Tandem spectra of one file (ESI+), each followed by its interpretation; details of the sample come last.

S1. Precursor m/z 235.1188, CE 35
	70.066 : 13 = C4H8N+
	82.053 : 4
	83.061 : 1
	110.072 : 48 = C5H8N3+
	138.066 : 2 = C6H8N3O+ (loss of C5H7NO)
	162.102 : 10 = C9H12N3+ (loss of C2H3NO2)
	166.061 : 7 = C7H8N3O2+ (loss of C4H7N)
	207.124 : 7 = C10H15N4O+ (loss of CO)
	217.108 : 4 = C11H13N4O+ (loss of H2O)
	235.119 : 100 = C11H15N4O2+ precursor
ID: The ion is C11H15N4O2+. Class: Carboxylic acids and derivatives.

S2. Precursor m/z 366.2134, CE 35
	86.097 : 17 = C5H12N+
	110.072 : 100 = C5H8N3+
	116.071 : 5 = C5H10NO2+
	138.066 : 5 = C6H8N3O+
	156.077 : 7 = C6H10N3O2+
	166.061 : 71 = C7H8N3O2+
	178.134 : 17 = C10H16N3+
	190.134 : 6 = C11H16N3+
	223.155 : 18 = C11H19N4O+
	234.123 : 38 = C12H16N3O2+
	235.119 : 19 = C11H15N4O2+
	251.150 : 51 = C12H19N4O2+
	253.129 : 7 = C11H17N4O3+
ID: Ion C17H28N5O4+, likely [M+H]+ of C17H27N5O4; structure open.
Possible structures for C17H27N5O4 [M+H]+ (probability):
- CC(C)CC(N)C(=O)NC(Cc1cnc[nH]1)C(=O)N1CCCC1C(=O)O 0.47
- CCC(C)C(N)C(=O)NC(Cc1cnc[nH]1)C(=O)N1CCCC1C(=O)O 0.11
- none of these 0.42

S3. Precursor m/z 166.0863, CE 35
	103.055 : 5 = C8H7+ (loss of CH5NO2)
	110.072 : 5
	120.081 : 100 = C8H10N+ phenylalanine immonium
ID: [M+H]+ of C9H11NO2: Phenylalanine, NC(Cc1ccccc1)C(=O)O.
Possible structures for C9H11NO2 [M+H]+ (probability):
- Phenylalanine, NC(Cc1ccccc1)C(=O)O 0.93
- none of these 0.07

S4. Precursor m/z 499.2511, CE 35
	70.066 : 100 = C4H8N+
	84.081 : 11 = C5H10N+
	86.061 : 5 = C4H8NO+
	113.108 : 4 = C6H13N2+
	115.050 : 5 = C4H7N2O2+
	115.087 : 4 = C5H11N2O+
	127.087 : 81 = C6H11N2O+
	129.102 : 13 = C6H13N2O+
	141.066 : 7 = C6H9N2O2+
	141.102 : 5 = C7H13N2O+
	155.081 : 65 = C7H11N2O2+
	171.076 : 7 = C7H11N2O3+
	186.087 : 5 = C7H12N3O3+
	187.072 : 5 = C7H11N2O4+
	187.108 : 9 = C8H15N2O3+
	196.157 : 4
	199.108 : 9 = C9H15N2O3+
	208.108 : 14 = C10H14N3O2+
	212.103 : 9 = C9H14N3O3+
	217.118 : 70 = C9H17N2O4+
	226.118 : 12 = C10H16N3O3+
	227.102 : 5 = C10H15N2O4+
	238.118 : 5 = C11H16N3O3+
	244.129 : 5 = C10H18N3O4+
	255.145 : 9
	256.129 : 22 = C11H18N3O4+
	261.155 : 8 = C10H21N4O4+
	274.139 : 19 = C11H20N3O5+
	283.140 : 16
	284.124 : 4
	305.153 : 30 = C19H19N3O+•
	312.166 : 5
	380.192 : 4
	442.228 : 4
	481.239 : 5
	487.251 : 4
ID: Ion C21H35N6O8+, likely [M+H]+ of C21H34N6O8; structure open.
Possible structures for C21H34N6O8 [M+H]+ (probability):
- CC(NC(=O)C1CCCN1C(=O)CN)C(=O)NCC(=O)N1CCCC1C(=O)NC(C(=O)O)C(C)O (in silico) 0.11
- none of these 0.89

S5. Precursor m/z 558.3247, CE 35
	68.050 : 3
	70.066 : 4 = C4H8N+
	84.081 : 25 = C5H10N+
	86.061 : 43 = C4H8NO+
	86.097 : 15 = C5H12N+
	129.102 : 43 = C6H13N2O+
	130.086 : 23 = C6H12NO2+
	143.082 : 27 = C6H11N2O2+
	143.118 : 22 = C7H15N2O+
	147.113 : 37 = C6H15N2O2+
	171.076 : 82 = C7H11N2O3+
	188.103 : 6 = C7H14N3O3+
	200.139 : 8 = C9H18N3O2+
	214.119 : 9 = C9H16N3O3+
	218.150 : 24 = C9H20N3O3+
	242.113 : 38 = C10H16N3O4+
	260.124 : 8 = C10H18N3O5+
	275.171 : 21 = C11H23N4O4+
	370.208 : 8 = C16H28N5O5+
	384.224 : 6 = C17H30N5O5+
	388.219 : 100 = C16H30N5O6+
	558.324 : 19 = C24H44N7O8+ precursor
ID: Ion C24H44N7O8+, likely [M+H]+ of C24H43N7O8; structure open. Class: Carboxylic acids and derivatives.

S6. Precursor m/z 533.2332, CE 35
	70.066 : 9 = C4H8N+
	110.071 : 4 = C5H8N3+
	127.087 : 4 = C6H11N2O+
	162.077 : 9
	308.121 : 11
	319.137 : 21
	347.132 : 4
	365.143 : 35
	379.158 : 4
	405.173 : 3
	461.211 : 3
	462.195 : 92 = C19H29N5NaO7+ (loss of C3H5NO)
	533.232 : 100 = C22H34N6NaO8+ precursor
ID: Ion C22H34N6NaO8+, likely [M+Na]+ of C22H34N6O8; structure open.
Possible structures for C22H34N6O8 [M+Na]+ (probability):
- CC(NC(=O)C1CCCN1C(=O)CNC(=O)C1CC(O)CN1C(=O)C1CCCN1C(=O)CN)C(=O)O 0.10
- none of these 0.90

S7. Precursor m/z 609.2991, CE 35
	60.045 : 15 = C2H6NO+
	70.066 : 58 = C4H8N+
	84.081 : 5 = C5H10N+
	86.061 : 5 = C4H8NO+
	95.061 : 5 = C5H7N2+
	110.072 : 6 = C5H8N3+
	112.087 : 9 = C5H10N3+
	113.071 : 8 = C5H9N2O+
	115.087 : 15 = C5H11N2O+
	129.102 : 4 = C6H13N2O+
	136.076 : 33 = C8H10NO+
	138.066 : 10 = C6H8N3O+
	155.081 : 5 = C7H11N2O2+
	157.097 : 5 = C7H13N2O2+
	171.076 : 8 = C7H11N2O3+
	184.108 : 4 = C8H14N3O2+
	185.091 : 17 = C6H11N5O2+•
	197.103 : 16 = C8H13N4O2+
	202.118 : 5 = C8H16N3O3+
	203.102 : 56 = C8H15N2O4+
	209.103 : 15 = C9H13N4O2+
	214.132 : 5
	227.114 : 100
	233.128 : 5 = C13H17N2O2+
	242.113 : 5 = C10H16N3O4+
	244.140 : 40 = C9H18N5O3+
	275.150 : 8 = C14H19N4O2+
	366.166 : 7 = C17H24N3O6+
	379.210 : 8
	390.176 : 6 = C17H28NO9+
	407.203 : 7
	427.242 : 4
	522.266 : 6
	581.315 : 13
	591.287 : 4
	609.299 : 58 = C26H41N8O9+ precursor
ID: Ion C26H41N8O9+, likely [M+H]+ of C26H40N8O9; structure open.
Possible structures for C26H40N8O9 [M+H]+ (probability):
- N=C(N)NCCCC(NC(=O)C(N)CO)C(=O)NC(Cc1ccc(O)cc1)C(=O)N1CCCC1C(=O)NC(CO)C(=O)O (in silico) 0.14
- none of these 0.86

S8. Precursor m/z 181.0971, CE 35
	70.066 : 9 = C4H8N+
	84.045 : 2 = C4H6NO+ (loss of C5H7NO)
	97.076 : 1
	125.071 : 21 = C6H9N2O+ (loss of C3H4O)
	153.102 : 8 = C8H13N2O+ (loss of CO)
	163.087 : 1
	181.097 : 100 = C9H13N2O2+ precursor
ID: The ion is C9H13N2O2+.

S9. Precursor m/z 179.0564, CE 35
	67.030 : 2 = C3H3N2+
	107.024 : 1
	108.056 : 13 = C5H6N3+ (loss of C2HNO2)
	110.072 : 8
	126.066 : 19
	127.051 : 1
	134.035 : 1
	152.045 : 27 = C6H6N3O2+ (loss of HCN)
	154.061 : 4
	164.040 : 1
	179.056 : 100 = C7H7N4O2+ precursor
ID: Ion C7H7N4O2+, likely [M+H]+ of C7H6N4O2; structure open.
Possible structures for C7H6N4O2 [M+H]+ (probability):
- 6-methyl-1H-pteridine-2,4-dione, Cc1cnc2[nH]c(=O)[nH]c(=O)c2n1 0.17
- 7-methyl-1H-pteridine-2,4-dione, Cc1cnc2c(=O)[nH]c(=O)[nH]c2n1 0.07
- none of these 0.76

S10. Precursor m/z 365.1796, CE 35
	70.066 : 4 = C4H8N+
	84.081 : 11 = C5H10N+
	120.081 : 6 = C8H10N+
	129.102 : 24 = C6H13N2O+
	138.053 : 3
	197.090 : 27 = C7H14N2NaO3+
	266.111 : 3
	294.142 : 94 = C12H21N3NaO4+ (loss of C3H5NO)
	365.179 : 100 = C15H26N4NaO5+ precursor
ID: Ion C15H26N4NaO5+, likely [M+Na]+ of C15H26N4O5; structure open. Class: Polypeptides. Another ion of the same compound would help confirm this.

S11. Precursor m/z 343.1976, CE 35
	70.066 : 68 = C4H8N+
	72.081 : 13 = C4H10N+
	84.081 : 9 = C5H10N+
	86.097 : 3
	110.072 : 6 = C5H8N3+
	127.087 : 28 = C6H11N2O+
	129.102 : 6 = C6H13N2O+
	155.081 : 26 = C7H11N2O2+
	157.097 : 4
	187.108 : 100 = C8H15N2O3+
	244.129 : 28 = C10H18N3O4+ (loss of C5H9NO)
ID: Ion C15H27N4O5+, likely [M+H]+ of C15H26N4O5; structure open.
Possible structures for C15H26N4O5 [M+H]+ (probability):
- CC(NC(=O)C1CCCN1C(=O)CNC(=O)C(N)C(C)C)C(=O)O (in silico) 0.23
- none of these 0.77

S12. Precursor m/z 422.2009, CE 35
	70.066 : 13 = C4H8N+
	72.081 : 1
	84.081 : 6 = C5H10N+
	86.060 : 1
	86.097 : 1 = C5H12N+
	110.072 : 2 = C5H8N3+
	120.081 : 2 = C8H10N+
	127.087 : 4 = C6H11N2O+
	129.102 : 5 = C6H13N2O+
	130.086 : 1
	155.081 : 1
	197.089 : 5 = C7H14N2NaO3+
	248.137 : 3
	266.111 : 5
	275.147 : 1
	276.131 : 1
	294.142 : 23
	319.174 : 25 = C14H24N4NaO3+
	323.132 : 4 = C12H20N4NaO5+ (loss of C5H9NO)
	347.169 : 3 = C15H24N4NaO4+ (loss of C2H5NO2)
	351.164 : 10 = C14H24N4NaO5+ (loss of C3H5NO)
	365.179 : 33 = C15H26N4NaO5+ (loss of C2H3NO)
	422.200 : 100 = C17H29N5NaO6+ precursor
ID: Ion C17H29N5NaO6+, likely [M+Na]+ of C17H29N5O6; structure open.
Possible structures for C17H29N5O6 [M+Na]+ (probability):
- CC(NC(=O)C1CCCN1C(=O)CNC(=O)C(N)C(C)C)C(=O)NCC(=O)O (in silico) 0.21
- none of these 0.79

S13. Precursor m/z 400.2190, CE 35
	70.066 : 100 = C4H8N+
	72.081 : 11 = C4H10N+
	84.081 : 4 = C5H10N+
	115.087 : 4 = C5H11N2O+
	127.087 : 40 = C6H11N2O+
	129.102 : 5 = C6H13N2O+
	141.102 : 21 = C7H13N2O+
	147.076 : 4 = C5H11N2O3+
	155.081 : 41 = C7H11N2O2+
	157.097 : 4
	169.097 : 23 = C8H13N2O2+
	169.133 : 6 = C9H17N2O+
	198.124 : 3
	226.118 : 12 = C10H16N3O3+
	226.155 : 4 = C11H20N3O2+
	244.129 : 38 = C10H18N3O4+
	254.150 : 7 = C12H20N3O3+
	297.192 : 4
	301.150 : 12 = C12H21N4O5+ (loss of C5H9NO)
	400.224 : 3 = C17H30N5O6+ precursor
ID: Ion C17H30N5O6+, likely [M+H]+ of C17H29N5O6; structure open.
Possible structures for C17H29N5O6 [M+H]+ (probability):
- CC(NC(=O)C1CCCN1C(=O)CNC(=O)C(N)C(C)C)C(=O)NCC(=O)O (in silico) 0.20
- none of these 0.80

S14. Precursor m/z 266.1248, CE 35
	150.077 : 100 = C6H8N5+
ID: Ion C11H16N5O3+, likely [M+H]+ of C11H15N5O3; structure open.
Possible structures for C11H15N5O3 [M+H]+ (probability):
- N6-Methyl-deoxyadenosine, CNc1ncnc2c1ncn2C1CC(O)C(CO)O1 0.17
- 2-(hydroxymethyl)-5-(6-imino-1-methylpurin-9-yl)oxolan-3-ol, Cn1cnc2c(ncn2C2CC(O)C(CO)O2)c1=N 0.05
- 2-(hydroxymethyl)-5-(6-imino-3-methylpurin-9-yl)oxolan-3-ol, Cn1cnc(=N)c2ncn(C3CC(O)C(CO)O3)c21 0.03
- none of these 0.75

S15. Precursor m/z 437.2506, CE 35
	70.066 : 47 = C4H8N+
	84.081 : 5 = C5H10N+
	86.097 : 21 = C5H12N+
	110.072 : 62 = C5H8N3+
	116.071 : 4 = C5H10NO2+
	120.081 : 3
	129.102 : 4
	136.076 : 8 = C8H10NO+
	156.077 : 100 = C6H10N3O2+
	157.133 : 14 = C8H17N2O+
	166.061 : 7 = C7H8N3O2+
	203.103 : 12 = C8H15N2O4+
	207.126 : 5
	235.119 : 69 = C11H15N4O2+
	253.129 : 56 = C11H17N4O3+
	304.176 : 3
	322.187 : 3
	366.180 : 6
ID: Ion C20H33N6O5+, likely [M+H]+ of C20H32N6O5; structure open.
Possible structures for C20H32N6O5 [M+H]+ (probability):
- CCC(C)C(NC(=O)C(C)N)C(=O)N1CCCC1C(=O)NC(Cc1cnc[nH]1)C(=O)O (in silico) 0.08
- CC(C)CC(NC(=O)C(C)N)C(=O)N1CCCC1C(=O)NC(Cc1cnc[nH]1)C(=O)O (in silico) 0.07
- none of these 0.85

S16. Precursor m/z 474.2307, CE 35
	60.056 : 6
	68.050 : 6 = C4H6N+
	70.066 : 38 = C4H8N+
	72.081 : 6 = C4H10N+
	84.045 : 5 = C4H6NO+
	84.081 : 9 = C5H10N+
	86.061 : 47 = C4H8NO+
	86.097 : 12 = C5H12N+
	102.055 : 7 = C4H8NO2+
	110.072 : 5 = C5H8N3+
	112.087 : 11 = C5H10N3+
	113.071 : 5 = C5H9N2O+
	115.087 : 11 = C5H11N2O+
	116.071 : 16 = C5H10NO2+
	129.102 : 11 = C6H13N2O+
	130.097 : 4 = C5H12N3O+
	141.066 : 5 = C6H9N2O2+
	143.081 : 25 = C6H11N2O2+
	158.092 : 18 = C6H12N3O2+
	159.076 : 6 = C6H11N2O3+
	171.076 : 30 = C7H11N2O3+
	175.119 : 47 = C6H15N4O2+
	187.071 : 7 = C7H11N2O4+
	226.119 : 6 = C10H16N3O3+
	269.124 : 5
	271.140 : 4 = C11H19N4O4+
	272.124 : 3 = C11H18N3O5+
	287.135 : 3 = C11H19N4O5+
	300.119 : 12 = C12H18N3O6+
	317.146 : 4 = C12H21N4O6+
	326.146 : 5 = C13H20N5O5+
	344.155 : 6
	440.178 : 3
	456.220 : 3 = C18H30N7O7+ (loss of H2O)
	457.204 : 20 = C18H29N6O8+ (loss of NH3)
	474.230 : 100 = C18H32N7O8+ precursor
ID: Ion C18H32N7O8+, likely [M+H]+ of C18H31N7O8; structure open. Class: Polypeptides.

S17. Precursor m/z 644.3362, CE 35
	60.056 : 4
	68.050 : 5 = C4H6N+
	70.066 : 29 = C4H8N+
	84.045 : 4 = C4H6NO+
	86.061 : 57 = C4H8NO+
	86.097 : 24 = C5H12N+
	102.055 : 8 = C4H8NO2+
	112.087 : 10 = C5H10N3+
	113.071 : 6 = C5H9N2O+
	115.087 : 13 = C5H11N2O+
	116.071 : 18 = C5H10NO2+
	130.097 : 4 = C5H12N3O+
	141.066 : 4 = C6H9N2O2+
	143.082 : 25 = C6H11N2O2+
	143.118 : 25 = C7H15N2O+
	154.061 : 5 = C6H8N3O2+
	158.092 : 20 = C6H12N3O2+
	159.077 : 8 = C6H11N2O3+
	171.076 : 48 = C7H11N2O3+
	175.119 : 44 = C6H15N4O2+
	187.071 : 10 = C7H11N2O4+
	208.108 : 4 = C10H14N3O2+
	226.118 : 9 = C10H16N3O3+
	227.102 : 5 = C10H15N2O4+
	269.124 : 7
	271.140 : 5
	272.124 : 8 = C11H18N3O5+
	300.119 : 24 = C12H18N3O6+
	317.145 : 9
	326.146 : 6
	344.156 : 7
	414.198 : 9 = C17H28N5O7+
	440.177 : 6 = C18H26N5O8+
	457.203 : 53
	474.230 : 12 = C18H32N7O8+
	644.335 : 100 = C26H46N9O10+ precursor
ID: Ion C26H46N9O10+, likely [M+H]+ of C26H45N9O10; structure open.
Possible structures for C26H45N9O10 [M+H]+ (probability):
- CC(C)CC(NC(=O)CN)C(=O)N1CC(O)CC1C(=O)NCC(=O)NC(CCC(=O)O)C(=O)NC(CCCN=C(N)N)C(=O)O 0.11
- CCC(C)C(NC(=O)CN)C(=O)N1CC(O)CC1C(=O)NCC(=O)NC(CCC(=O)O)C(=O)NC(CCCNC(=N)N)C(=O)O (in silico) 0.03
- none of these 0.86

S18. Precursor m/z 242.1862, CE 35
	84.081 : 22 = C5H10N+
	85.040 : 8 = C3H5N2O+
	86.097 : 15 = C5H12N+
	112.076 : 10 = C6H10NO+
	113.035 : 7 = C4H5N2O2+
	113.108 : 14 = C6H13N2+
	129.102 : 6 = C6H13N2O+
	141.102 : 32 = C7H13N2O+
	152.143 : 7 = C10H18N+ (loss of C2H6N2O2)
	169.097 : 9 = C8H13N2O2+ (loss of C4H11N)
	197.165 : 29 = C11H21N2O+ (loss of CH3NO)
	225.159 : 100 = C12H21N2O2+ (loss of NH3)
	242.186 : 31 = C12H24N3O2+ precursor
ID: Ion C12H24N3O2+, likely [M+H]+ of C12H23N3O2; structure open.
Possible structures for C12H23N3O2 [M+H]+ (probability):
- 3-(4-aminobutyl)-6-(2-methylpropyl)piperazine-2,5-dione, CC(C)CC1NC(=O)C(CCCCN)NC1=O 0.40
- 3-(4-aminobutyl)-6-[(2S)-butan-2-yl]piperazine-2,5-dione, CCC(C)C1NC(=O)C(CCCCN)NC1=O (in silico) 0.10
- none of these 0.50
